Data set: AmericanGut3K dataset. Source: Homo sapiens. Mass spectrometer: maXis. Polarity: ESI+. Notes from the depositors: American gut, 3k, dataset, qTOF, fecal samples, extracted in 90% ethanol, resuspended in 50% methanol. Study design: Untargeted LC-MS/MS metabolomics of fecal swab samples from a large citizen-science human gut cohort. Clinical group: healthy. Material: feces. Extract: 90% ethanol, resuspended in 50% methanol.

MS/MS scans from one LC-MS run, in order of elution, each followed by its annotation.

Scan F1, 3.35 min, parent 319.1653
132.0809 4 C9H10N+
134.0610 13 C8H8NO+
148.0753 78 C9H10NO+
149.0817 7
166.0859 100 C9H12NO2+
167.0883 6
176.0702 11 C10H10NO2+
194.0814 74 C10H12NO3+
195.0859 8
231.1498 4 C14H19N2O+ (C3H4O3 lost)
259.1461 6
273.1594 21 C16H21N2O2+ (CH2O2 lost)
274.1624 6
291.1735 12
292.1750 4
301.1568 32
302.1569 9
319.1661 25 C17H23N2O4+ precursor
Annotation: C17H23N2O4+; most likely C17H22N2O4 as [M+H]+. No structure assigned.

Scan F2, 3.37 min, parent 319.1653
124.0764 6 C7H10NO+
134.0587 18
135.0681 5
136.0732 8
148.0765 100 C9H10NO+
149.0781 5
166.0866 97 C9H12NO2+
167.0895 8
176.0734 14
194.0809 78 C10H12NO3+
195.0852 7
259.1462 9
273.1600 25 C16H21N2O2+ (CH2O2 lost)
283.1432 5 C17H19N2O2+ (2 H2O lost)
291.1707 9 C16H23N2O3+ (CO lost)
301.1544 29 C17H21N2O3+ (H2O lost)
302.1531 9
319.1669 30 C17H23N2O4+ precursor
Annotation: C17H23N2O4+; most likely C17H22N2O4 as [M+H]+. No structure assigned.

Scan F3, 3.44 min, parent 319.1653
124.0750 6 C7H10NO+
134.0602 15 C8H8NO+
148.0761 97 C9H10NO+
149.0831 12 C9H11NO+•
166.0870 95 C9H12NO2+
167.0903 12
176.0704 20 C10H10NO2+
194.0815 100 C10H12NO3+
195.0847 10
229.1337 9 C14H17N2O+ (C3H6O3 lost)
259.1440 12 C15H19N2O2+ (C2H4O2 lost)
273.1602 25 C16H21N2O2+ (CH2O2 lost)
274.1625 9
289.1537 8 C16H21N2O3+ (CH2O lost)
291.1715 10 C16H23N2O3+ (CO lost)
301.1560 33 C17H21N2O3+ (H2O lost)
302.1543 7
319.1655 33 C17H23N2O4+ precursor
Annotation: C17H23N2O4+; most likely C17H22N2O4 as [M+H]+. No structure assigned.

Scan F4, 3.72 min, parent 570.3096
89.0601 5
133.0846 4
161.0958 4 C11H13O+
161.1318 10 C12H17+
255.2106 10 C19H27+
353.1771 9 C19H29O4S+
394.3137 5 C24H44NOS+
412.3235 23
413.3254 6
430.3318 10 C27H44NO3+
454.3329 4
463.2557 4 C25H37NO7+•
472.3441 6 C29H46NO4+ (H2O4S lost)
492.2792 6 C27H42NO5S+ (C2H6O3 lost)
510.2892 37 C27H44NO6S+ (C2H4O2 lost)
511.2940 10
552.3035 5
570.3111 100 C29H48NO8S+ precursor
Annotation: C29H48NO8S+; most likely C29H47NO8S as [M+H]+. No structure assigned. Likely class: Steroids and steroid derivatives.

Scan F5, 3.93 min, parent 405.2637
145.1020 8
147.1180 6
159.1163 8
197.1327 11 C15H17+
229.1575 10
243.1390 5 C16H19O2+
305.2270 7 C23H29+
323.2372 18 C23H31O+ (CH6O4 lost)
333.2212 11 C24H29O+ (H8O4 lost)
341.2469 22 C23H33O2+ (CH2O2 + H2O lost)
351.2312 25 C24H31O2+ (3 H2O lost)
352.2338 6
353.2441 6
369.2429 44 C24H33O3+ (2 H2O lost)
370.2477 10
387.2527 100 C24H35O4+ (H2O lost)
388.2566 17
405.2627 14 C24H37O5+ precursor
Annotation: C24H36O5, [M+H]+: 3a-7,12-diketo-cholanic-acid or an isomer (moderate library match). CC(CCC(=O)O)C1CCC2C3C(=O)CC4CC(O)CCC4(C)C3CC(=O)C12C The isomer CC(CCC(=O)O)C1CCC2C3C(=O)C(=O)C4CC(O)CCC4(C)C3CCC12C fits about as well. (Lipids and lipid-like molecules > Steroids and steroid derivatives)

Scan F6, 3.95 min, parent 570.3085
161.1337 16
255.2094 15
353.1780 15 C19H29O4S+
365.2841 8 C26H37O+
366.2899 4
394.3089 14 C24H42O4+•
395.3112 6
412.3205 46 C27H42NO2+
413.3210 10
430.3304 9 C27H44NO3+
454.3364 10 C26H48NO3S+
463.2547 7
464.2520 4
472.3378 12
510.2871 41 C27H44NO6S+ (C2H4O2 lost)
511.2875 9
552.3010 6 C29H46NO7S+ (H2O lost)
570.3093 100 C29H48NO8S+ precursor
Annotation: C29H48NO8S+; most likely C29H47NO8S as [M+H]+. No structure assigned. Likely class: Steroids and steroid derivatives.

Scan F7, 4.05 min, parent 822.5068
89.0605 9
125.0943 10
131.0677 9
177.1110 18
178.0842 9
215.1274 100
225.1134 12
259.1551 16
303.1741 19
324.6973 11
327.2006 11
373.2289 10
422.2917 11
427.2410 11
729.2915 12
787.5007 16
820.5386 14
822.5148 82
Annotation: Unknown.

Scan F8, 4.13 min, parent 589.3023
80.0551 11
87.0434 9 C4H7O2+
89.0603 38
124.0779 10
133.0868 49
155.0992 16
168.1069 11
175.0978 12 C9H11N4+
177.1125 32
199.1324 19 C11H19O3+
221.1415 14 C13H19NO2+•
333.1819 16 C18H25N2O4+
346.1918 27 C22H24N3O+
421.2358 11 C25H31N3O3+•
464.2184 36 C26H30N3O5+
465.2252 33 C26H31N3O5+•
466.2393 13 C31H32NO3+
589.3004 100 C33H41N4O6+ precursor
Annotation: C33H41N4O6+; most likely C33H40N4O6 as [M+H]+. No structure assigned. Likely class: Tetrapyrroles and derivatives.

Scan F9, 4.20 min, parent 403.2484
157.1012 7 C12H13+
197.1360 15
209.1312 7
211.1483 10 C16H19+
241.1214 10
291.1741 10 C21H23O+
303.2130 8
321.2239 42
322.2247 8
331.2035 11
339.2321 50 C23H31O2+ (CH2O2 + H2O lost)
340.2326 9
349.2150 45 C24H29O2+ (3 H2O lost)
367.2278 85 C24H31O3+ (2 H2O lost)
368.2271 13
385.2379 100 C24H33O4+ (H2O lost)
386.2415 28
403.2490 10 C24H35O5+ precursor
Annotation: [M+H]+, C24H34O5, CC(CCC(=O)O)C1CCC2C3C(=O)CC4CC(=O)CCC4(C)C3CC(=O)C12C, Dehydrocholic acid [level 2]. (Steroids and steroid derivatives)

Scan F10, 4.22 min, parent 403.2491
147.1169 7 C11H15+
195.1171 7 C15H15+
197.1324 8 C15H17+
211.1490 7 C16H19+
241.1270 7
303.2101 8 C23H27+
321.2187 19
322.2274 7
331.2018 7
339.2319 44 C23H31O2+ (CH2O2 + H2O lost)
340.2351 6
349.2154 26 C24H29O2+ (3 H2O lost)
367.2276 71 C24H31O3+ (2 H2O lost)
368.2310 17
369.2338 6
385.2376 100 C24H33O4+ (H2O lost)
386.2387 24
403.2454 9 C24H35O5+ precursor
Annotation: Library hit: Dehydrocholic acid; C24H34O5; [M+H]+; CC(CCC(=O)O)C1CCC2C3C(=O)CC4CC(=O)CCC4(C)C3CC(=O)C12C. (Lipids and lipid-like molecules / Steroids and steroid derivatives)

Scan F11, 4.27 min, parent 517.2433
95.0489 19 C6H7O+
185.0971 39 C13H13O+
199.1123 14 C14H15O+
237.1277 17 C17H17O+
245.1179 45 C15H17O3+
249.1137 25
351.1940 23
375.1935 14
379.1892 23 C24H27O4+
397.1994 23
403.1920 15 C26H27O4+
415.2113 24 C24H31O6+
421.1993 29
439.2106 83 C26H31O6+ (C2H6O3 lost)
440.2118 23
457.2224 25 C26H33O7+ (C2H4O2 lost)
499.2338 14 C28H35O8+ (H2O lost)
517.2422 100 C28H37O9+ precursor
Annotation: C28H37O9+; most likely C28H36O9 as [M+H]+. No structure assigned.

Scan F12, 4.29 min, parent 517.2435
185.0961 29 C13H13O+
199.1120 12 C14H15O+
245.1171 35 C15H17O3+
249.1141 13
283.1328 14 C18H19O3+
351.1949 21 C23H27O3+
361.1792 10
379.1923 22
393.2061 14 C25H29O4+
397.2000 27 C24H29O5+
403.1915 12 C26H27O4+
415.2120 16 C24H31O6+
421.2031 24
439.2113 48 C26H31O6+ (C2H6O3 lost)
440.2139 13
457.2206 22 C26H33O7+ (C2H4O2 lost)
499.2313 13 C28H35O8+ (H2O lost)
517.2438 100 C28H37O9+ precursor
Annotation: C28H37O9+; most likely C28H36O9 as [M+H]+. No structure assigned.

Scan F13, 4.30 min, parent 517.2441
185.0961 23 C13H13O+
237.1279 11 C17H17O+
245.1168 32 C15H17O3+
249.1148 11
283.1342 11 C18H19O3+
333.1862 10 C23H25O2+
351.1958 23 C23H27O3+
379.1913 22 C24H27O4+
393.2061 11 C25H29O4+
397.2020 22 C24H29O5+
403.1904 11 C26H27O4+
415.2117 21 C24H31O6+
421.2019 24 C26H29O5+ (C2H8O4 lost)
422.2023 11
439.2124 57 C26H31O6+ (C2H6O3 lost)
440.2116 12
457.2220 23 C26H33O7+ (C2H4O2 lost)
517.2448 100 C28H37O9+ precursor
Annotation: C28H37O9+; most likely C28H36O9 as [M+H]+. No structure assigned.

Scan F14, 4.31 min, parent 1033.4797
185.0980 7
199.1128 5 C14H15O+
245.1192 17
309.1490 5 C20H21O3+
333.1829 7
343.1547 5 C20H23O5+
351.2013 5 C16H31O8+
379.1893 10 C24H27O4+
397.1984 11
421.2010 9 C26H29O5+
422.2071 5
439.2123 14 C26H31O6+
440.2178 5
457.2258 11
499.2332 10 C28H35O8+
500.2412 5
517.2436 100 C28H37O9+
518.2486 33
Annotation: The ion is C56H73O18+.

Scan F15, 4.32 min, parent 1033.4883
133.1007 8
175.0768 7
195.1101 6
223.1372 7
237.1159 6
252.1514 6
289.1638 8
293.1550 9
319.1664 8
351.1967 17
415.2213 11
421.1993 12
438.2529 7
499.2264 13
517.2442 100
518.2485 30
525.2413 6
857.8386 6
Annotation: Not annotated.

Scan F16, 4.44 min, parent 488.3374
161.1324 13 C12H17+
261.1940 6
271.2041 25
357.2789 58 C24H37O2+
358.2781 13
375.2880 7
381.2758 11
382.2817 7
392.3188 14
393.3177 6
410.3040 17 C27H40NO2+ (C2H6O3 lost)
411.3061 5
412.3262 6
428.3149 48 C27H42NO3+ (C2H4O2 lost)
429.3199 14
470.3233 13
485.2872 13
488.3363 100 C29H46NO5+ precursor
Annotation: The ion is C29H46NO5+. Likely class: Steroids and steroid derivatives.

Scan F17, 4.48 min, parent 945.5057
163.1504 3
210.1597 3
215.1833 3
216.1846 2
243.2145 2
321.2603 3
339.2682 7 C24H35O+
357.2780 100 C24H37O2+
358.2831 24
375.2883 15 C24H39O3+
376.2932 4
473.2600 2
567.9320 2
749.5718 5
750.5768 6
847.5410 3
848.5496 3
866.5327 2
Annotation: The ion is C48H81O14S2+. Likely class: Steroids and steroid derivatives.
Structure candidates for C24H40O7S [2M+H]+, most likely first: Ursodeoxycholic acid 3-sulfate, CC(CCC(=O)O)C1CCC2C3C(O)CC4CC(OS(=O)(=O)O)CCC4(C)C3CCC12C: 13%; CC(CCC(=O)O)C1CCC2C3CCC4CC(OS(=O)(=O)O)CCC4(C)C3CC(O)C12C: 12%; deoxycholic acid 12-sulfate, CC(CCC(=O)O)C1CCC2C3CCC4CC(O)CCC4(C)C3CC(OS(=O)(=O)O)C12C: 6%; Chenodeoxycholic acid sulfate, CC(CCC(=O)O)C1CCC2C3C(OS(=O)(=O)O)CC4CC(O)CCC4(C)C3CCC12C: 4%; something else: 65%

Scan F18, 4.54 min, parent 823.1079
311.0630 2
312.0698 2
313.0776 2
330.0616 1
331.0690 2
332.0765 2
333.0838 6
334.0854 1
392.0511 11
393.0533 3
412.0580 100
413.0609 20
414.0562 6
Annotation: The ion is C34H25F6N6O8S2+. Likely class: Azoles.

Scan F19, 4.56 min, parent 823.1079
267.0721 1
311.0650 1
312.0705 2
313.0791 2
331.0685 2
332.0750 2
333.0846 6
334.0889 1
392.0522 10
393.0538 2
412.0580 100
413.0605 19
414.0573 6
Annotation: The ion is C34H25F6N6O8S2+. Likely class: Azoles.

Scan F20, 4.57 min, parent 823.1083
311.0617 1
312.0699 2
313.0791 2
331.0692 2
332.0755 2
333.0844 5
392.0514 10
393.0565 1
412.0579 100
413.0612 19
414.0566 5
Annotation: The ion is C34H25F6N6O8S2+. Likely class: Azoles.
